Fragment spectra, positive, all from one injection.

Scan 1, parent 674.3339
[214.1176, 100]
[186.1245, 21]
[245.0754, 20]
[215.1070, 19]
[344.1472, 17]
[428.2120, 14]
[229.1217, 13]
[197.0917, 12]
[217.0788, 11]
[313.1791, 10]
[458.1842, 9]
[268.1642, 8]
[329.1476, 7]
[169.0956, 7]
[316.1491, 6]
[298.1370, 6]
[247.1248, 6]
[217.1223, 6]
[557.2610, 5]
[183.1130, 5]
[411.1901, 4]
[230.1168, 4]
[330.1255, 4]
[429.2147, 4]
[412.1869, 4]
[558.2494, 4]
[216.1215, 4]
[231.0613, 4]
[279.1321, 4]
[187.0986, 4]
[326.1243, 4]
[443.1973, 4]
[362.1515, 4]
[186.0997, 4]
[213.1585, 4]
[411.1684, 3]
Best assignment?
C28H48N7O12+; most likely C28H47N7O12 as [M+H]+. No structure assigned. Estimated probability 0.95. tR 165 s.
Assigned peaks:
- 268.1642 C13H22N3O3+
- 230.1168 C14H16NO2+
- 229.1217 C15H17O2+
- 217.1223 C14H17O2+
- 215.1070 C14H15O2+
- 214.1176 C9H16N3O3+
- 197.0917 C9H13N2O3+
- 183.1130 C9H15N2O2+
- 169.0956 C8H13N2O2+

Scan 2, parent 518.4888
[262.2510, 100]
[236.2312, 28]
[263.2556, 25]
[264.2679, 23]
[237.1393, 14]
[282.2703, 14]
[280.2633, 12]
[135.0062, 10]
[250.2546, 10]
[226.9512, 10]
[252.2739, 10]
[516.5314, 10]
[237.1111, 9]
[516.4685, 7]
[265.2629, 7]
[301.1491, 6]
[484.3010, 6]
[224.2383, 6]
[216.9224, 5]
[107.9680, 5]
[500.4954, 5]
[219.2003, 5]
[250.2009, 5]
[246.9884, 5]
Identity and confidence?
C34H64NO2+; most likely C34H65NO3 as [M+H-H2O]+. No structure assigned. Estimated probability 0.97. tR 542 s.
Assigned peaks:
- 280.2633 C18H34NO+
- 264.2679 C18H34N+
- 262.2510 C18H32N+

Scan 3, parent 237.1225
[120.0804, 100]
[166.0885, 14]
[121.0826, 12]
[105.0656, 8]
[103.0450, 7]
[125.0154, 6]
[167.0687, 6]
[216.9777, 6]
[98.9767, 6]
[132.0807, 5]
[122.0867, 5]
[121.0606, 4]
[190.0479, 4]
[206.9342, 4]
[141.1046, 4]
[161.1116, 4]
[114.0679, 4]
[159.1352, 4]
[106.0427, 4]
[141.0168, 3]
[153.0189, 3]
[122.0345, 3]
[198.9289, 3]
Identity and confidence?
C12H17N2O3+; most likely C12H16N2O3 as [M+H]+. No structure assigned. Class: Carboxylic acids and derivatives. Estimated probability 0.96. tR 61 s.
Assigned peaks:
- 167.0687 C9H11O3+
- 132.0807 C9H10N+
- 121.0606 C3H9N2O3+
- 120.0804 C8H10N+
- 105.0656 C3H9N2O2+
Chance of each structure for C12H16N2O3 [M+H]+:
- beta-Ala-Phe, NCCC(=O)NC(Cc1ccccc1)C(=O)O: 0.10
- Ala-phe, CC(N)C(=O)NC(Cc1ccccc1)C(=O)O: 0.05
- something else: 0.85

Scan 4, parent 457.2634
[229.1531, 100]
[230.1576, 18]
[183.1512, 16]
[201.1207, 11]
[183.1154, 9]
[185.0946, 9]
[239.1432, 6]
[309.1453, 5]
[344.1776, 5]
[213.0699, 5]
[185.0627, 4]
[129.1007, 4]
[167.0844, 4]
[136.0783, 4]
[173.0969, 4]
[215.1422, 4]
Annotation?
C21H37N4O7+; most likely C21H36N4O7 as [M+H]+. No structure assigned. Estimated probability 0.90. tR 173 s.
Assigned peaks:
- 344.1776 C15H26N3O6+
- 239.1432 C17H19O+
- 229.1531 C11H21N2O3+
- 185.0946 C13H13O+
- 183.1154 C14H15+
- 167.0844 C13H11+
- 129.1007 C6H13N2O+

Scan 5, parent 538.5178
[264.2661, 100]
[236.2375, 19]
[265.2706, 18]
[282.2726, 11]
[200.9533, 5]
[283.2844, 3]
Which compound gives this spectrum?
C34H68NO3+; most likely C34H67NO3 as [M+H]+. No structure assigned. Class: Sphingolipids. Estimated probability 0.96. tR 494 s.
Assigned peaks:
- 264.2661 C18H34N+
- 236.2375 C16H30N+

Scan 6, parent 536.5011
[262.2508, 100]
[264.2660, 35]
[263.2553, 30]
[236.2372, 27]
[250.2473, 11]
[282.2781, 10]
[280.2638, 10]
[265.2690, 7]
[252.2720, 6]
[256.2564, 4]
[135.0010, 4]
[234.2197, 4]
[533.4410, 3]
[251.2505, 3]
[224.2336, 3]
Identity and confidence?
Cer 34:2;O2, C34H65NO3, [M+H]+; ceramide by its class-specific fragments. tR 543 s.
Assigned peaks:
- 282.2781 C18H36NO+
- 280.2638 C18H34NO+
- 264.2660 C18H34N+
- 262.2508 C18H32N+
- 236.2372 C16H30N+

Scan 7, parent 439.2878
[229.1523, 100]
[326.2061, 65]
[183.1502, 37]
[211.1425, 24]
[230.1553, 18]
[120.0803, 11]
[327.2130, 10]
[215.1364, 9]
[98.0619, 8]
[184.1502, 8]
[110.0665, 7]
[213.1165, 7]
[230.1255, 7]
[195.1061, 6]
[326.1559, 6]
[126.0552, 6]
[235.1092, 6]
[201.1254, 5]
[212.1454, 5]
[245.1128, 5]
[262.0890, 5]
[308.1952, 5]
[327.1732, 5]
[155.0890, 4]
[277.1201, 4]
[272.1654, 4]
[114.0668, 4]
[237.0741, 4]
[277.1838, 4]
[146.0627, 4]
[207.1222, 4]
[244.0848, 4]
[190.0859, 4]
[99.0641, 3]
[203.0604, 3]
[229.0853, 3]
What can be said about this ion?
C22H39N4O5+; most likely C22H38N4O5 as [M+H]+. No structure assigned. Class: Polypeptides. Estimated probability 0.94. tR 191 s.
Assigned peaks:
- 327.2130 C18H31O5+
- 326.2061 C16H28N3O4+
- 308.1952 C16H26N3O3+
- 245.1128 C10H17N2O5+
- 229.1523 C11H21N2O3+
- 215.1364 C10H19N2O3+
- 211.1425 C11H19N2O2+
- 126.0552 C6H8NO2+
- 120.0803 C8H10N+
Chance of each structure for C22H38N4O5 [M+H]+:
- CC(C)CC(N)C(=O)N1CCCC1C(=O)N1CCCC1C(=O)NC(CC(C)C)C(=O)O: 0.09
- CCC(C)C(N)C(=O)N1CCCC1C(=O)N1CCCC1C(=O)NC(CC(C)C)C(=O)O (in silico): 0.07
- CCC(C)C(NC(=O)C1CCCN1C(=O)C1CCCN1C(=O)C(N)CC(C)C)C(=O)O (in silico): 0.04
- CCC(C)C(N)C(=O)N1CCCC1C(=O)N1CCCC1C(=O)NC(C(=O)O)C(C)CC (in silico): 0.04
- something else: 0.76

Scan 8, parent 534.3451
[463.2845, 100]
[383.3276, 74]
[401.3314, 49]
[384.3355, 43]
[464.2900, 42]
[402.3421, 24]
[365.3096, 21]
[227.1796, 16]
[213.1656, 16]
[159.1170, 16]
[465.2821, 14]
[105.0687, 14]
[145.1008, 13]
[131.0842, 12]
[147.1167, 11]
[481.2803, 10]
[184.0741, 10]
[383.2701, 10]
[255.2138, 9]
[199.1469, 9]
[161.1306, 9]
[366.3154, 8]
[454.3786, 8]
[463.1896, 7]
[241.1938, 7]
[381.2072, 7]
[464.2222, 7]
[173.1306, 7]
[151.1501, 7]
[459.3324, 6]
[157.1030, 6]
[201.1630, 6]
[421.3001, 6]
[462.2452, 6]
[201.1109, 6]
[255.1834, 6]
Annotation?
The ion is C27H52NO7S+. Class: Steroids and steroid derivatives. Estimated probability 0.98. tR 331 s.
Assigned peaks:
- 465.2821 C23H45O7S+
- 463.2845 C27H43O4S+
- 459.3324 C25H47O7+
- 255.2138 C16H31S+
- 241.1938 C18H25+
- 227.1796 C17H23+
- 213.1656 C13H25S+
- 201.1630 C15H21+
- 201.1109 C10H17O4+
- 199.1469 C15H19+
- 184.0741 C12H10NO+
- 173.1306 C13H17+
- 161.1306 C12H17+
- 159.1170 C12H15+
- 157.1030 C9H17S+
- 147.1167 C11H15+
- 145.1008 C11H13+
- 131.0842 C10H11+
- 105.0687 C8H9+

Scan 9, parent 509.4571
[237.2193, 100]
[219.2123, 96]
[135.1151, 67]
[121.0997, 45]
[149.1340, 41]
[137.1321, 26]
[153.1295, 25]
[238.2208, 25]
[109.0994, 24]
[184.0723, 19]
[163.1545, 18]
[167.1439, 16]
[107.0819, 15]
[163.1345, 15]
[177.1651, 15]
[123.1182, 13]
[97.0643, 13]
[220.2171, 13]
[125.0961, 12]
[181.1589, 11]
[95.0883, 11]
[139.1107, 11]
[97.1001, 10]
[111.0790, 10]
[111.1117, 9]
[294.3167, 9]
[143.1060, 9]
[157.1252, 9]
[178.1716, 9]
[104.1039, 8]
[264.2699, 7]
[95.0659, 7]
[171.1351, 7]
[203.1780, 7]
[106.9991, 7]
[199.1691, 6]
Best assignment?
The ion is C32H61O4+. Estimated probability 1.00. tR 425 s.
Assigned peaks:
- 237.2193 C16H29O+
- 203.1780 C15H23+
- 199.1691 C12H23O2+
- 181.1589 C12H21O+
- 143.1060 C8H15O2+
- 139.1107 C9H15O+
- 137.1321 C10H17+
- 135.1151 C10H15+
- 125.0961 C8H13O+
- 121.0997 C9H13+
- 111.0790 C7H11O+
- 109.0994 C8H13+
- 97.1001 C7H13+
- 97.0643 C6H9O+

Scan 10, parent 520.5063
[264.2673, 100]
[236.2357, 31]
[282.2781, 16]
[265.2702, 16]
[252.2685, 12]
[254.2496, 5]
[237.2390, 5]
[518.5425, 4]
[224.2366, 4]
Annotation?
Cer 34:1;O2, C34H67NO3, [M+H-H2O]+; ceramide by its class-specific fragments. Only the total of carbons and double bonds is known. tR 565 s.
Assigned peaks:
- 282.2781 C18H36NO+
- 264.2673 C18H34N+
- 252.2685 C17H34N+
- 236.2357 C16H30N+

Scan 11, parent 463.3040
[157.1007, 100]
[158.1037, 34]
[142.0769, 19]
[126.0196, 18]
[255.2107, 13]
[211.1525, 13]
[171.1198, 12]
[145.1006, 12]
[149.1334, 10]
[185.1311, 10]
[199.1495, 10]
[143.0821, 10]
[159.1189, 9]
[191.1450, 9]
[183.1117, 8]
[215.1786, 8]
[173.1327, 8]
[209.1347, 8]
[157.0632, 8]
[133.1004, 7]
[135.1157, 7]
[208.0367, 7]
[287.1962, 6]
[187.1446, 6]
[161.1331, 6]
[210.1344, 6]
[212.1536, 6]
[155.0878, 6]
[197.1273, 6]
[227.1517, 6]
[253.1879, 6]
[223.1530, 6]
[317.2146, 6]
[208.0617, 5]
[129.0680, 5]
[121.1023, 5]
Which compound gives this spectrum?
The ion is C27H43O6+. Estimated probability 0.94. tR 245 s.
Assigned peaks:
- 255.2107 C19H27+
- 223.1530 C10H23O5+
- 215.1786 C16H23+
- 185.1311 C14H17+
- 173.1327 C13H17+
- 161.1331 C12H17+
- 157.1007 C12H13+
- 157.0632 C11H9O+
- 145.1006 C11H13+
- 135.1157 C10H15+
- 133.1004 C10H13+
- 129.0680 C10H9+

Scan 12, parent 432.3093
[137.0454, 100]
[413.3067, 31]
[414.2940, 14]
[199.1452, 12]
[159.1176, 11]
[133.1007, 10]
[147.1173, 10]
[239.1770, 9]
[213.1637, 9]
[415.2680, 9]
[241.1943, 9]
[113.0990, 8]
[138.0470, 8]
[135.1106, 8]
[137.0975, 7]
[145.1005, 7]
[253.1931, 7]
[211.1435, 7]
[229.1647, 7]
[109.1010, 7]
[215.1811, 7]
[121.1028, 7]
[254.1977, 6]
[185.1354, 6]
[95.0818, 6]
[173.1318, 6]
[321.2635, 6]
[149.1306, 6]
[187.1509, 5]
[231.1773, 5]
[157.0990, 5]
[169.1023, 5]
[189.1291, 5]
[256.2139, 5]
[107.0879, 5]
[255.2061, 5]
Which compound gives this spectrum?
Glycoursodeoxycholic acid, CC(CCC(=O)NCC(=O)O)C1CCC2C3C(O)CC4CC(O)CCC4(C)C3CCC12C or a close isomer (C26H43NO5, [M+H-H2O]+). Class: Steroids and steroid derivatives. Estimated probability 0.93. tR 308 s.
Assigned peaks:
- 253.1931 C19H25+
- 241.1943 C18H25+
- 239.1770 C18H23+
- 213.1637 C16H21+
- 173.1318 C13H17+
- 149.1306 C11H17+
- 147.1173 C11H15+
- 145.1005 C11H13+
- 133.1007 C10H13+
- 109.1010 C8H13+
Chance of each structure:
- Glycoursodeoxycholic acid, CC(CCC(=O)NCC(=O)O)C1CCC2C3C(O)CC4CC(O)CCC4(C)C3CCC12C as [M+H-H2O]+: 0.20
- CC(CCC(=O)NCC(=O)O)C1CCC2C3CC=C4CC(O)CCC4(C)C3CCC12C as [M+H]+: 0.08
- Glycohyodeoxycholic acid, CC(CCC(=O)NCC(=O)O)C1CCC2C3CC(O)C4CC(O)CCC4(C)C3CCC12C as [M+H-H2O]+: 0.07
- glycodeoxycholic acid, CC(CCC(=O)NCC(=O)O)C1CCC2C3CCC4CC(O)CCC4(C)C3CC(O)C12C as [M+H-H2O]+: 0.06
- CC(CCC(=O)NCOC=O)C1CCC2C3C(O)CC4CC(O)CCC4(C)C3CCC12C as [M+H-H2O]+: 0.04
- something else: 0.55

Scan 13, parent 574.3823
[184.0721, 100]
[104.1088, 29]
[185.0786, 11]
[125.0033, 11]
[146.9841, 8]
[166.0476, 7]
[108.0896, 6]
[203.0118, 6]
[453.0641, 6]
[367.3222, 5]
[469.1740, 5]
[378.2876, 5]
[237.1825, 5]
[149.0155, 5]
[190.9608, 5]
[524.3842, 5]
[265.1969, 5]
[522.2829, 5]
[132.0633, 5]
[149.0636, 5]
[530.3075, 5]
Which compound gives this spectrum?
C30H57NO7P+; most likely C30H56NO7P as [M+H]+. No structure assigned. Class: Glycerophospholipids. Estimated probability 0.92. tR 388 s.
Assigned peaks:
- 237.1825 C15H25O2+
- 185.0786 C9H13O4+
- 184.0721 C5H15NO4P+
- 146.9841 C4H4O4P+

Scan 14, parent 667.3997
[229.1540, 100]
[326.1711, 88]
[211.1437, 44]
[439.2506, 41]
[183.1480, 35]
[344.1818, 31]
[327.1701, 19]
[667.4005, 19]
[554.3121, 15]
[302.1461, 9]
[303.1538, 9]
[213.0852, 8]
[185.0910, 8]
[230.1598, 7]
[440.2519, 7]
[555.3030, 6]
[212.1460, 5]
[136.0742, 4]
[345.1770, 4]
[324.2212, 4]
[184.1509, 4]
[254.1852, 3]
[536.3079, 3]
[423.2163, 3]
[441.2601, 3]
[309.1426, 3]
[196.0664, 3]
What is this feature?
C32H55N6O9+; most likely C32H54N6O9 as [M+H]+. No structure assigned. Estimated probability 0.98. tR 212 s.
Assigned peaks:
- 667.4005 precursor
- 554.3121 C26H44N5O8+
- 324.2212 C12H30N5O5+
- 229.1540 C11H21N2O3+
- 213.0852 C9H13N2O4+
- 211.1437 C11H19N2O2+
- 185.0910 C8H13N2O3+
- 183.1480 C10H19N2O+
- 136.0742 C8H10NO+

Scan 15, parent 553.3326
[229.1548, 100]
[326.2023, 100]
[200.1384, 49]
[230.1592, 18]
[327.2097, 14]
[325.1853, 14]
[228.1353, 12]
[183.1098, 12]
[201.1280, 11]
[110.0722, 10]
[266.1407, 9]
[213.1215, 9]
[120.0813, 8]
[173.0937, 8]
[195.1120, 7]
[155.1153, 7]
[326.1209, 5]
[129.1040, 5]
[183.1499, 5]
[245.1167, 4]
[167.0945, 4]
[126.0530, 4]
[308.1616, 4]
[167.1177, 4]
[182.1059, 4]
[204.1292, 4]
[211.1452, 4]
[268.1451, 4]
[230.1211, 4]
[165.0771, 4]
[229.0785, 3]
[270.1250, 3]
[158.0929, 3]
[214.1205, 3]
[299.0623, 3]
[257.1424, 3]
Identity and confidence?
C26H45N6O7+; most likely C26H44N6O7 as [M+H]+. No structure assigned. Class: Polypeptides. Estimated probability 0.95. tR 203 s.
Assigned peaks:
- 326.2023 C11H28N5O6+
- 326.1209 C15H20NO7+
- 325.1853 C15H25N4O4+
- 245.1167 C15H17O3+
- 229.1548 C11H21N2O3+
- 213.1215 C10H17N2O3+
- 201.1280 C14H17O+
- 200.1384 C9H18N3O2+
- 195.1120 C10H15N2O2+
- 183.1499 C10H19N2O+
- 120.0813 C8H10N+
Chance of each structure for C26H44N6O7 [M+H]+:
- CCC(C)C(NC(=O)C(N)CC(N)=O)C(=O)N1CCCC1C(=O)N1CCCC1C(=O)NC(CC(C)C)C(=O)O: 0.30
- CCC(C)C(NC(=O)C1CCCN1C(=O)C1CCCN1C(=O)C(NC(=O)C(N)CC(N)=O)C(C)CC)C(=O)O (in silico): 0.08
- something else: 0.62

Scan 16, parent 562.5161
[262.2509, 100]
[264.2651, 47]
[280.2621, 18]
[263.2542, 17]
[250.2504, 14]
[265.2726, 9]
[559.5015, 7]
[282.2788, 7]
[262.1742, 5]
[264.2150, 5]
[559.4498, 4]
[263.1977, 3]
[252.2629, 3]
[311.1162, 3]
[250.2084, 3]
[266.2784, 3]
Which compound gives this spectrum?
Level 3: Cer 36:3;O2 | C36H67NO3 | [M+H]+. tR 547 s.
Assigned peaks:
- 282.2788 C18H36NO+
- 280.2621 C18H34NO+
- 262.2509 C18H32N+
- 250.2504 C17H32N+

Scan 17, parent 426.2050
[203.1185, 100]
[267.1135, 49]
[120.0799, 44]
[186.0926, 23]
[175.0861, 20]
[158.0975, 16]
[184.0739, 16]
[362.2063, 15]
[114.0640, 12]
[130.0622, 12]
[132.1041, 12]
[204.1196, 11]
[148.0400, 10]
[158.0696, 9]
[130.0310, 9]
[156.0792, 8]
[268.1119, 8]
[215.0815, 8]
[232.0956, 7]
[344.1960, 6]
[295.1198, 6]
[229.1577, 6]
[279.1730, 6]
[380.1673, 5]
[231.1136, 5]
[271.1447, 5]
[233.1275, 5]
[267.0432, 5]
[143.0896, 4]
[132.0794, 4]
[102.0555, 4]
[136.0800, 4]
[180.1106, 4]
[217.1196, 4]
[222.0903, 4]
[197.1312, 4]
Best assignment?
C20H32N3O5S+; most likely C20H31N3O5S as [M+H]+. No structure assigned. Class: Polypeptides. Estimated probability 0.95. tR 189 s.
Assigned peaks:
- 279.1730 C12H27N2O3S+
- 267.1135 C13H19N2O2S+
- 267.0432 C11H11N2O4S+
- 233.1275 C13H17N2O2+
- 232.0956 C13H14NO3+
- 229.1577 C16H21O+
- 215.0815 C12H11N2O2+
- 203.1185 C12H15N2O+
- 186.0926 C9H16NOS+
- 175.0861 C10H11N2O+
- 158.0696 C9H8N3+
- 156.0792 C11H10N+
- 148.0400 C8H6NO2+
- 132.0794 C9H10N+
- 130.0310 C5H8NOS+
- 120.0799 C8H10N+
Chance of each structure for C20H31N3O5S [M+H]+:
- CC(C)CC(NC(=O)C(Cc1ccccc1)NC(=O)C(N)CCS(C)=O)C(=O)O (in silico): 0.09
- CCC(C)C(NC(=O)C(Cc1ccccc1)NC(=O)C(N)CCS(C)=O)C(=O)O (in silico): 0.07
- something else: 0.84

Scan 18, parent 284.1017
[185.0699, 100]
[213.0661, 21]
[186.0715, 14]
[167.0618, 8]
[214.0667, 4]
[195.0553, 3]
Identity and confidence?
C15H14N3O3+; most likely C15H13N3O3 as [M+H]+. No structure assigned. Class: Indoles and derivatives. Estimated probability 0.96. tR 217 s.
Assigned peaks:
- 213.0661 C12H9N2O2+
- 185.0699 C11H9N2O+
Chance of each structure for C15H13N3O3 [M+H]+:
- 2-(9H-pyrido[3,4-b]indole-3-carbonylamino)propanoic acid, CC(NC(=O)c1cc2c(cn1)[nH]c1ccccc12)C(=O)O: 0.51
- CC(NC(=O)c1nccc2c1[nH]c1ccccc12)C(=O)O (in silico): 0.08
- something else: 0.41

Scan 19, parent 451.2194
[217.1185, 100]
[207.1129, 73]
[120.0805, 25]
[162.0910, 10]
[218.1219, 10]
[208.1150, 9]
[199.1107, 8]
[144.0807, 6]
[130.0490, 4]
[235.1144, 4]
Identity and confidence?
The ion is C21H31N4O7+. Estimated probability 0.99. tR 150 s.
Assigned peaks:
- 217.1185 C9H17N2O4+
- 207.1129 C11H15N2O2+
- 199.1107 C14H15O+
- 162.0910 C10H12NO+
- 144.0807 C10H10N+
- 120.0805 C8H10N+

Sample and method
Source given for the study: animalia
Acquired on: maXis
Preparation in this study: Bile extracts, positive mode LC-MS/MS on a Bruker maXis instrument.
Method: positive mode LC-MS/MS, maXis
Material: bile
Project: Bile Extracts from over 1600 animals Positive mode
